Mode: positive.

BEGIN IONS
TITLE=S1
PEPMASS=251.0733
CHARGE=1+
251.0735 100 C13H15O3S+ (precursor)
236.0500 27 C12H12O3S+•
235.0740 4
234.0707 51 C13H14O2S+•
233.1013 5
221.0263 19 C11H9O3S+ (loss of C2H6)
220.0501 4
219.0472 52 C12H11O2S+ (loss of CH4O)
211.1438 13
188.0832 5 C12H12O2+•
187.0209 3 C11H7OS+ (loss of C2H8O2)
185.1198 3
182.0428 5
173.0599 2 C11H9O2+ (loss of C2H6OS)
170.0964 5
86.0969 2
69.0705 3 C5H9+ (loss of C8H6O3S)
59.0498 2 C3H7O+ (loss of C10H8O2S)
END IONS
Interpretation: Ion C13H15O3S+, likely [M+H]+ of C13H14O3S; structure open. RT 10.2 min.
Possible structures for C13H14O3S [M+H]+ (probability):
Dichocetide B, COc1cc([S+](C)[O-])c(OC)c2ccccc12 (0.41)
not listed (0.59)

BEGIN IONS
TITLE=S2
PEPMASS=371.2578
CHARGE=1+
371.2575 100 C24H35O3+ (precursor)
354.2527 12
353.2473 98 C24H33O2+ (loss of H2O)
335.2365 60 C24H31O+ (loss of 2 H2O)
325.1537 21
317.2269 15 C24H29+ (loss of 3 H2O)
312.1413 21
311.1386 24
227.1426 10 C16H19O+ (loss of C8H16O2)
212.1062 13
211.1487 8 C16H19+ (loss of C8H16O3)
209.1321 7 C16H17+ (loss of C8H18O3)
198.1275 15
197.1323 9 C15H17+ (loss of C9H18O3)
151.1114 11 C10H15O+
144.0654 7
95.0859 7 C7H11+
69.0706 17 C5H9+
END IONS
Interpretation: Composition C24H35O3+; not identified further. RT 10.2 min.

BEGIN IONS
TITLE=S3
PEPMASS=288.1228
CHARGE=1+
248.1102 56
246.1500 6
244.1329 30 C15H18NO2+ (loss of CO2)
243.1208 5
242.1173 25 C15H16NO2+ (loss of CH2O2)
232.0609 6 C12H10NO4+ (loss of C4H8)
231.1072 10
226.1224 28 C15H16NO+ (loss of CH2O3)
220.0605 16 C11H10NO4+ (loss of C5H8)
198.1279 6 C14H16N+ (loss of C2H2O4)
188.0707 35 C11H10NO2+ (loss of C5H8O2)
185.1201 9
180.0476 12
176.0706 14 C10H10NO2+ (loss of C6H8O2)
174.0549 43 C10H8NO2+ (loss of C6H10O2)
170.0963 10 C12H12N+ (loss of C4H6O4)
158.0599 12 C10H8NO+ (loss of C6H10O3)
69.0706 100 C5H9+
END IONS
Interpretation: Ion C16H18NO4+, likely [M+H]+ of C16H17NO4; structure open. RT 10.3 min.

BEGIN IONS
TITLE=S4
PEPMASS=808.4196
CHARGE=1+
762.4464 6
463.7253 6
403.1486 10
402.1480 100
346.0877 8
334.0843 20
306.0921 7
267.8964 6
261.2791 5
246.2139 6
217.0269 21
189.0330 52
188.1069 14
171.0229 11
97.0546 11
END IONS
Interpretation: No confident match or formula. RT 10.3 min.

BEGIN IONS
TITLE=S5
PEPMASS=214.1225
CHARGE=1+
214.1224 100 C14H16NO+ (precursor)
199.0990 5 C13H13NO+•
186.1277 2 C13H16N+ (loss of CO)
178.9909 1
174.0552 1
173.1074 3
173.0792 1
172.0749 1 C11H10NO+ (loss of C3H6)
158.0961 1 C11H12N+ (loss of C3H4O)
158.0599 3 C10H8NO+ (loss of C4H8)
146.0599 13 C9H8NO+ (loss of C5H8)
130.0651 1 C9H8N+ (loss of C5H8O)
118.0652 1 C8H8N+ (loss of C6H8O)
100.0758 2 C5H10NO+ (loss of C9H6)
88.0762 1 C4H10NO+ (loss of C10H6)
86.0606 3 C4H8NO+ (loss of C10H8)
69.0706 9 C5H9+ (loss of C9H7NO)
57.0704 1 C4H9+ (loss of C10H7NO)
END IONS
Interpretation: Composition C14H16NO+; not identified further. RT 10.4 min.

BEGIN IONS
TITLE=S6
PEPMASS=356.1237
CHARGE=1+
356.1254 25 C18H18N3O5+ (precursor)
338.1133 54 C18H16N3O4+ (loss of H2O)
311.1212 8
310.1181 100 C17H16N3O3+ (loss of CH2O2)
292.1080 22 C17H14N3O2+ (loss of CH2O2 + H2O)
264.1128 15 C16H14N3O+ (loss of C2H4O4)
259.1069 7 C14H15N2O3+ (loss of C4H3NO2)
213.0653 19 C12H9N2O2+ (loss of C6H9NO3)
188.1073 9 C12H14NO+ (loss of C6H4N2O4)
185.0714 7 C11H9N2O+ (loss of C7H9NO4)
END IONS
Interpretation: Ion C18H18N3O5+, likely [M+H]+ of C18H17N3O5; structure open. RT 10.4 min.

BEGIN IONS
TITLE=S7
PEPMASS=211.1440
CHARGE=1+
211.1439 100 C11H19N2O2+ (precursor)
195.1225 14
183.1492 9 C10H19N2O+ (loss of CO)
175.0959 1
171.1489 2
170.9849 4
170.0965 11
170.0821 2
169.9775 2
169.0974 4 C8H13N2O2+ (loss of C3H6)
146.9613 2
133.0857 6
107.0706 3
98.0603 4 C5H8NO+ (loss of C6H11NO)
89.0602 12
87.0445 9 C4H7O2+ (loss of C7H12N2)
86.0968 11 C5H12N+ (loss of C6H7NO2)
70.0658 25 C4H8N+ (loss of C7H11NO2)
END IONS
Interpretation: Composition C11H19N2O2+; not identified further. RT 10.4 min.

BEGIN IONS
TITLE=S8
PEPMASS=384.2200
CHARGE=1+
367.1650 15
366.2090 45 C20H32NO3S+ (loss of H2O)
320.2214 6 C19H30NO3+ (loss of CH4OS)
303.2148 7
302.2109 100 C19H28NO2+ (loss of CH6O2S)
259.1694 23 C17H23O2+ (loss of C3H11NO2S)
241.1588 8 C17H21O+ (loss of C3H13NO3S)
192.1384 16 C12H18NO+ (loss of C8H16O3S)
188.1069 33 C12H14NO+ (loss of C8H20O3S)
163.1116 6 C11H15O+
161.0963 13 C11H13O+
152.1074 17 C9H14NO+
151.1113 5 C10H15O+
149.0961 16 C10H13O+
121.1013 15 C9H13+
109.1018 14 C8H13+
108.0481 50 C3H10NOS+
107.0858 17 C8H11+
END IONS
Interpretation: Best ion formula, uncertain: C20H34NO4S+. RT 10.4 min.

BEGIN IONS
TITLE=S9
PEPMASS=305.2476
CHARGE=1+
305.2477 14 C20H33O2+ (precursor)
208.1779 10
207.1743 100 C14H23O+ (loss of C6H10O)
189.1637 13 C14H21+ (loss of C6H12O2)
149.1322 6 C11H17+ (loss of C9H16O2)
133.1013 4 C10H13+ (loss of C10H20O2)
95.0859 6 C7H11+
END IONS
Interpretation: Composition C20H33O2+; not identified further. RT 10.4 min.

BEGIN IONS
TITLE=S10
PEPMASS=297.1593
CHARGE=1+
297.1594 81 C18H21N2O2+ (precursor)
279.1482 14 C18H19N2O+ (loss of H2O)
269.1644 54 C17H21N2O+ (loss of CO)
256.1530 8
256.1326 30 C16H18NO2+ (loss of C2H3N)
255.1489 100 C16H19N2O+ (loss of C2H2O)
251.1537 7 C17H19N2+ (loss of CH2O2)
239.1251 5
238.1222 34 C16H16NO+ (loss of C2H5NO)
237.1383 10 C16H17N2+ (loss of C2H4O2)
227.1539 34 C15H19N2+ (loss of C3H2O2)
213.1023 15 C13H13N2O+ (loss of C5H8O)
200.0707 27 C12H10NO2+ (loss of C6H11N)
198.1276 12 C14H16N+ (loss of C4H5NO2)
171.0911 7 C11H11N2+ (loss of C7H10O2)
END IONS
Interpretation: Ion C18H21N2O2+, likely [M+H]+ of C18H20N2O2; structure open. RT 10.4 min.

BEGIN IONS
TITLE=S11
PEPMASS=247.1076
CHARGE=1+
247.1070 10 C13H15N2O3+ (precursor)
229.0971 11 C13H13N2O2+ (loss of H2O)
205.0970 26 C11H13N2O2+ (loss of C2H2O)
202.1052 6
201.1022 71 C12H13N2O+ (loss of CH2O2)
189.0740 4
188.1061 8
188.0706 100 C11H10NO2+ from *C(Cc1c[nH]c2ccccc12)C(=O)O
187.0863 13 C11H11N2O+ (loss of C2H4O2)
170.0603 5 C11H8NO+ (loss of C2H7NO2)
160.0951 4
160.0756 9 C10H10NO+ (loss of C3H5NO2)
159.0916 65 C10H11N2+ tryptophan immonium
146.0598 11 C9H8NO+ (loss of C4H7NO2)
132.0808 5 C9H10N+ from *Cc1c[nH]c2ccccc12
130.0651 25 C9H8N+ indolylmethyl (quinolinium)
69.0706 10
END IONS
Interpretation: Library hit: N-Acetyltryptophan; C13H14N2O3; [M+H]+; CC(=O)NC(Cc1c[nH]c2ccccc12)C(=O)O. Class: Carboxylic acids and derivatives. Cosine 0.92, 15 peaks. RT 10.5 min.

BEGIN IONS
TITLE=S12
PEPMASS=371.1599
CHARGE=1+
353.1525 6
325.1571 22
324.1324 7
315.0967 35 C16H15N2O5+ (loss of C4H8)
303.0971 28 C15H15N2O5+ (loss of C5H8)
285.0858 22 C15H13N2O4+ (loss of C5H10O)
271.1072 13 C15H15N2O3+ (loss of C5H8O2)
257.0917 100 C14H13N2O3+ (loss of C6H10O2)
257.0639 6
256.1330 26 C16H18NO2+ (loss of C4H5NO3)
200.0708 14 C12H10NO2+ (loss of C8H13NO3)
199.1313 5
198.1276 85 C14H16N+ (loss of C6H7NO5)
188.0708 38 C11H10NO2+ (loss of C9H13NO3)
170.0604 6 C11H8NO+
159.0918 19 C10H11N2+
130.0652 61 C9H8N+
69.0706 93 C5H9+
END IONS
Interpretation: Ion C20H23N2O5+, likely [M+H]+ of C20H22N2O5; structure open. Class: Carboxylic acids and derivatives. RT 10.5 min.
Possible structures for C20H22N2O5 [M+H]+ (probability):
CC(C)=CCn1cc(CC(NC(=O)C=CC(=O)O)C(=O)O)c2ccccc21 (in silico) (0.13)
C=CC(C)(C)c1[nH]c2ccccc2c1CC(NC(=O)C=CC(=O)O)C(=O)O (in silico) (0.04)
not listed (0.83)

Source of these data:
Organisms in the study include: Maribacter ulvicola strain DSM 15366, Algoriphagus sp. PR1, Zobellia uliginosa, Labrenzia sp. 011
Sample metadata: medium: marine broth; extract: SPE with methanol steps (20, 50, 100%)
Data set: SPE extracts of four marine bacteria cultured in marine broth
